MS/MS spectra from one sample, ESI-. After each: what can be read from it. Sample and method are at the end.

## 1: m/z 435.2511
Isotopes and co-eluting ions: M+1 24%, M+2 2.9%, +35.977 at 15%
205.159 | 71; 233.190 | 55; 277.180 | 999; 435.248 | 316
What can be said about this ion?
Ion C23H35N2O6-, likely [M-H]- of C23H36N2O6; structure open. Class: Carboxylic acids and derivatives. RT 9.9 min. CE 35.
Assigned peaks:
- 435.248 C23H35N2O6- precursor
- 277.180 C17H25O3-
- 233.190 C16H25O-
- 205.159 C14H21O-
Ranked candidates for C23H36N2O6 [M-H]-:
- CC(C)(C)c1cc(CCC(=O)OCCNC(=O)C(=O)NCCO)cc(C(C)(C)C)c1O (in silico), p=0.21
- not listed, p=0.79

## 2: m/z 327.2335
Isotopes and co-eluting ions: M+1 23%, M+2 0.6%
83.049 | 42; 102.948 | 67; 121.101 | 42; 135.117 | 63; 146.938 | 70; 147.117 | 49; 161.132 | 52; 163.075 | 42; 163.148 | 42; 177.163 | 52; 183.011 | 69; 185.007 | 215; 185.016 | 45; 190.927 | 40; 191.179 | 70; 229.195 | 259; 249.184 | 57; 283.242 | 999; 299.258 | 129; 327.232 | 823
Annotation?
[M-H]- of FA 22:6, C22H32O2. RT 10.0 min. CE 35.
Assigned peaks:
- 327.232 C22H31O2- precursor
- 283.242 C21H31- (loss of CO2)
- 249.184 C16H25O2- (loss of C6H6)
- 229.195 C17H25- (loss of C5H6O2)
- 191.179 C14H23-
- 177.163 C13H21-
- 163.148 C12H19-
- 163.075 C10H11O2-
- 161.132 C12H17-
- 147.117 C11H15-
- 135.117 C10H15-
- 121.101 C9H13-
- 83.049 C5H7O-

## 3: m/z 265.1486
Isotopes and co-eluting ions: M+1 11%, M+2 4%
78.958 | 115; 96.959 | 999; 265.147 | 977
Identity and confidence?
Dodecyl sulfate, CCCCCCCCCCCCOS(=O)(=O)O or a close isomer (C12H26O4S, [M-H]-). Class: Organic sulfuric acids and derivatives. RT 9.8 min. CE 35.
Assigned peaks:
- 265.147 C12H25O4S- precursor
- 96.959 HO4S-
Ranked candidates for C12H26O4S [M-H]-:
- Dodecyl sulfate, CCCCCCCCCCCCOS(=O)(=O)O, p=0.91
- not listed, p=0.09

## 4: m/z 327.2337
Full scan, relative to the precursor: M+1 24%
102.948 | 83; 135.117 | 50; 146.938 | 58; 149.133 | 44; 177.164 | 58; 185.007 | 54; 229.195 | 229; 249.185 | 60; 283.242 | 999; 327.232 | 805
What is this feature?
C22H32O2, [M-H]-: FA 22:6 or an isomer (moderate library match). Compound class: fatty acid. RT 9.9 min. CE 35.
Assigned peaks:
- 327.232 C22H31O2- precursor
- 283.242 C21H31- (loss of CO2)
- 249.185 C16H25O2- (loss of C6H6)
- 229.195 C17H25- (loss of C5H6O2)
- 177.164 C13H21-
- 149.133 C11H17-
- 135.117 C10H15-

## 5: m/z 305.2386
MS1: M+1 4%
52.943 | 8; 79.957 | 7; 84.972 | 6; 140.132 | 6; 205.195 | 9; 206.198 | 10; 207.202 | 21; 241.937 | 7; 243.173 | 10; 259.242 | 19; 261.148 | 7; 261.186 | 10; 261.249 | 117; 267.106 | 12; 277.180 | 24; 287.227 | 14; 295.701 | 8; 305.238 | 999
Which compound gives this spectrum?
Not annotated. RT 10.0 min. CE 35.

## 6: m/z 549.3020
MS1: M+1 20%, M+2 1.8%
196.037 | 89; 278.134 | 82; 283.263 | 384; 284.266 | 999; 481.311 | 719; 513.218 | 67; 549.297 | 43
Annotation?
Unknown. RT 9.8 min. CE 35.

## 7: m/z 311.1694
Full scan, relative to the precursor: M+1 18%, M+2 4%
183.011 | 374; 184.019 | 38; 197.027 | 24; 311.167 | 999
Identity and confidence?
Ion C17H27O3S-, likely [M-H]- of C17H28O3S; structure open. Class: Benzene and substituted derivatives. RT 9.8 min. CE 35.
Assigned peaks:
- 311.167 C17H27O3S- precursor
- 197.027 C9H9O3S-
- 184.019 C8H8O3S-•
- 183.011 C8H7O3S-
Ranked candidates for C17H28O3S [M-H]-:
- 4-undecan-3-ylbenzenesulfonic acid, CCCCCCCCC(CC)c1ccc(S(=O)(=O)O)cc1, p=0.13
- 4-undecan-6-ylbenzenesulfonic acid, CCCCCC(CCCCC)c1ccc(S(=O)(=O)O)cc1, p=0.11
- C11-LAS, CCCCCCC(CCCC)c1ccc(S(=O)(=O)O)cc1, p=0.07
- 4-undecan-2-ylbenzenesulfonic acid, CCCCCCCCCC(C)c1ccc(S(=O)(=O)O)cc1, p=0.07
- not listed, p=0.62

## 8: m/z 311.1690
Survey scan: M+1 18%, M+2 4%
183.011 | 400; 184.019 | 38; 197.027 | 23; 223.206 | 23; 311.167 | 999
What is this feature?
Ion C17H27O3S-, likely [M-H]- of C17H28O3S; structure open. Class: Benzene and substituted derivatives. RT 9.9 min. CE 35.
Assigned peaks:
- 311.167 C17H27O3S- precursor
- 223.206 C15H27O- (loss of C2O2S)
- 197.027 C9H9O3S-
- 183.011 C8H7O3S-
Ranked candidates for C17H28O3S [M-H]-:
- 4-undecan-3-ylbenzenesulfonic acid, CCCCCCCCC(CC)c1ccc(S(=O)(=O)O)cc1, p=0.13
- 4-undecan-6-ylbenzenesulfonic acid, CCCCCC(CCCCC)c1ccc(S(=O)(=O)O)cc1, p=0.11
- C11-LAS, CCCCCCC(CCCC)c1ccc(S(=O)(=O)O)cc1, p=0.07
- 4-undecan-2-ylbenzenesulfonic acid, CCCCCCCCCC(C)c1ccc(S(=O)(=O)O)cc1, p=0.07
- not listed, p=0.62

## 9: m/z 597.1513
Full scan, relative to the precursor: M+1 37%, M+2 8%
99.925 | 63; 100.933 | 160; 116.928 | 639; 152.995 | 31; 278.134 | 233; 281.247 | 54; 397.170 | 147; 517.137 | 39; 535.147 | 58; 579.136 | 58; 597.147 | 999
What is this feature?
No confident match or formula. RT 9.9 min. CE 35.

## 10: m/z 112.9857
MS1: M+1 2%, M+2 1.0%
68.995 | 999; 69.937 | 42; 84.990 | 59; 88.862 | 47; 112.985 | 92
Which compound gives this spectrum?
The ion is C2F3O2-. RT 9.8 min. CE 35.
Assigned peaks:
- 112.985 C2F3O2- precursor
- 84.990 CF3O- (loss of CO)
- 68.995 CF3- (loss of CO2)

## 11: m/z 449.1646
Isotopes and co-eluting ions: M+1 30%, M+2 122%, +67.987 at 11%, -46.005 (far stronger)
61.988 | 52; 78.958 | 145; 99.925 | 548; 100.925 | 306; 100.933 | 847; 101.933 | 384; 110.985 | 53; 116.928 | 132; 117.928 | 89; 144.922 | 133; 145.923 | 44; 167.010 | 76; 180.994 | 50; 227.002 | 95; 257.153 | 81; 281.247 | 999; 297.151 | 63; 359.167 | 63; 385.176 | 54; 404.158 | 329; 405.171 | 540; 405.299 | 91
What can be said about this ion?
Unknown. RT 10.0 min. CE 35.

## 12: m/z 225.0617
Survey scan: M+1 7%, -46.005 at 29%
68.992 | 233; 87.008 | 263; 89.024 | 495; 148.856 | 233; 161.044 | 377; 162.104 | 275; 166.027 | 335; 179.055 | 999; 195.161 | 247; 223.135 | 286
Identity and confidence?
The ion is C7H13O8-. Class: Organooxygen compounds. RT 10.0 min. CE 35.
Assigned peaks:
- 179.055 C6H11O6- (loss of CH2O2)
- 161.044 C6H9O5- (loss of CH2O2 + H2O)
- 89.024 C3H5O3-
- 87.008 C3H3O3-

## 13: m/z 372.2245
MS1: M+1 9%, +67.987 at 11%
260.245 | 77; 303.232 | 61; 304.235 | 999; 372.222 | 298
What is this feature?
No confident match or formula. RT 9.9 min. CE 35.

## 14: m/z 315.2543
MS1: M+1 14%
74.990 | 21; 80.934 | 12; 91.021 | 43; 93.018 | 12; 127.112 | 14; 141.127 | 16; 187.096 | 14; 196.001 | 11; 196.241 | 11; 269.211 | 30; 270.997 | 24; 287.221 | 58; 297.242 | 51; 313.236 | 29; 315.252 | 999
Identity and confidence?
Ion C18H35O4-, likely [M-H]- of C18H36O4; structure open. Class: Fatty Acyls. RT 10.0 min. CE 35.
Assigned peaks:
- 315.252 C18H35O4- precursor
- 297.242 C18H33O3- (loss of H2O)
- 287.221 C16H31O4- (loss of C2H4)
- 269.211 C16H29O3- (loss of C2H6O)
- 187.096 C9H15O4-
- 141.127 C9H17O-
- 127.112 C8H15O-
- 93.018 C2H5O4-
Ranked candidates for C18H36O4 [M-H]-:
- 9,18-dihydroxyoctadecanoic acid, O=C(O)CCCCCCCC(O)CCCCCCCCCO, p=0.14
- 10,18-dihydroxyoctadecanoic acid, O=C(O)CCCCCCCCC(O)CCCCCCCCO, p=0.09
- 9,10-Dihydroxystearic acid, CCCCCCCCC(O)C(O)CCCCCCCC(=O)O, p=0.06
- ethyl 9,16-dihydroxyhexadecanoate, CCOC(=O)CCCCCCCC(O)CCCCCCCO, p=0.04
- 9,16-dihydroxyoctadecanoic acid, CCC(O)CCCCCCC(O)CCCCCCCC(=O)O, p=0.03
- not listed, p=0.64

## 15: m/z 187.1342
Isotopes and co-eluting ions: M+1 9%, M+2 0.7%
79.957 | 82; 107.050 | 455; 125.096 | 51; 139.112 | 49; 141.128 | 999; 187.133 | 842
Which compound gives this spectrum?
The ion is C10H19O3-. Class: Fatty Acyls. RT 9.8 min. CE 35.
Assigned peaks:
- 187.133 C10H19O3- precursor
- 141.128 C9H17O- (loss of CH2O2)
- 139.112 C9H15O- (loss of CH4O2)
- 125.096 C8H13O- (loss of C2H6O2)
- 107.050 C7H7O- (loss of C3H12O2)

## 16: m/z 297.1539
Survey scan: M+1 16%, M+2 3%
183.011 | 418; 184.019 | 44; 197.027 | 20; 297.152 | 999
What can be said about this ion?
Ion C16H25O3S-, likely [M-H]- of C16H26O3S; structure open. Class: Benzene and substituted derivatives. RT 9.9 min. CE 35.
Assigned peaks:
- 297.152 C16H25O3S- precursor
- 197.027 C9H9O3S-
- 184.019 C8H8O3S-•
- 183.011 C8H7O3S-
Ranked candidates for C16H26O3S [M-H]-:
- 4-decan-3-ylbenzenesulfonic acid, CCCCCCCC(CC)c1ccc(S(=O)(=O)O)cc1, p=0.19
- 4-decan-2-ylbenzenesulfonic acid, CCCCCCCCC(C)c1ccc(S(=O)(=O)O)cc1, p=0.07
- 4-decylbenzenesulfonic acid, CCCCCCCCCCc1ccc(S(=O)(=O)O)cc1, p=0.05
- 4-decan-5-ylbenzenesulfonic acid, CCCCCC(CCCC)c1ccc(S(=O)(=O)O)cc1, p=0.04
- C10-LAS, CCCCCCC(CCC)c1ccc(S(=O)(=O)O)cc1, p=0.04
- not listed, p=0.61

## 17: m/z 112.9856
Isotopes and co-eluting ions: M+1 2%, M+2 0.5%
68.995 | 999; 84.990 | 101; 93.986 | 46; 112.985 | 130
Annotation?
The ion is C2F3O2-. Class: Carboxylic acids and derivatives. RT 9.9 min. CE 35.
Assigned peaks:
- 112.985 C2F3O2- precursor
- 84.990 CF3O- (loss of CO)
- 68.995 CF3- (loss of CO2)

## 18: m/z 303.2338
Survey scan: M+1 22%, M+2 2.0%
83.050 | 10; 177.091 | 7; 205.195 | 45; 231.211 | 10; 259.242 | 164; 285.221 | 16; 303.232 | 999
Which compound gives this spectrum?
C20H32O2, [M-H]-: FA 20:4 or an isomer (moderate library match). Compound class: fatty acid. RT 9.9 min. CE 35.
Assigned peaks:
- 303.232 C20H31O2- precursor
- 285.221 C20H29O- (loss of H2O)
- 259.242 C19H31- (loss of CO2)
- 231.211 C17H27- (loss of C3H4O2)
- 205.195 C15H25- (loss of C5H6O2)
- 177.091 C11H13O2-
- 83.050 C5H7O-

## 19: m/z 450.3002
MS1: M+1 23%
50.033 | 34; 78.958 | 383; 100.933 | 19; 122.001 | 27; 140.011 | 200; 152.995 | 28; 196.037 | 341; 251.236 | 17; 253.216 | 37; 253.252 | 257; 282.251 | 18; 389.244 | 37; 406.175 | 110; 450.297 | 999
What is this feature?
The ion is C22H45NO6P-. Class: Glycerophospholipids. RT 9.9 min. CE 35.
Assigned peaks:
- 450.297 C22H45NO6P- precursor
- 389.244 C20H38O5P- (loss of C2H7NO)
- 253.252 C17H33O-
- 253.216 C16H29O2-
- 251.236 C17H31O-
- 196.037 C5H11NO5P-
- 152.995 C3H6O5P-
- 140.011 C2H7NO4P-
- 122.001 C2H5NO3P-
- 78.958 O3P-

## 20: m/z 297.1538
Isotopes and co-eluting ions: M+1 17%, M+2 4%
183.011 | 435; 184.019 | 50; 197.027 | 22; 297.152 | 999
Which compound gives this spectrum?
Ion C16H25O3S-, likely [M-H]- of C16H26O3S; structure open. Class: Benzene and substituted derivatives. RT 9.8 min. CE 35.
Assigned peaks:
- 297.152 C16H25O3S- precursor
- 197.027 C9H9O3S-
- 184.019 C8H8O3S-•
- 183.011 C8H7O3S-
Ranked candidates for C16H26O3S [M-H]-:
- 4-decan-3-ylbenzenesulfonic acid, CCCCCCCC(CC)c1ccc(S(=O)(=O)O)cc1, p=0.19
- 4-decan-2-ylbenzenesulfonic acid, CCCCCCCCC(C)c1ccc(S(=O)(=O)O)cc1, p=0.07
- 4-decylbenzenesulfonic acid, CCCCCCCCCCc1ccc(S(=O)(=O)O)cc1, p=0.05
- 4-decan-5-ylbenzenesulfonic acid, CCCCCC(CCCC)c1ccc(S(=O)(=O)O)cc1, p=0.04
- C10-LAS, CCCCCCC(CCC)c1ccc(S(=O)(=O)O)cc1, p=0.04
- not listed, p=0.61

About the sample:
Source: Homo sapiens
Acquired on: Thermo Fusion Tribrid Orbitrap
Treatment: before FMT-AID
Material: colon biopsy
Clinical group: ulcerative colitis
Sample metadata: sample source: Biopsy; factor: Pre-FMT
Title: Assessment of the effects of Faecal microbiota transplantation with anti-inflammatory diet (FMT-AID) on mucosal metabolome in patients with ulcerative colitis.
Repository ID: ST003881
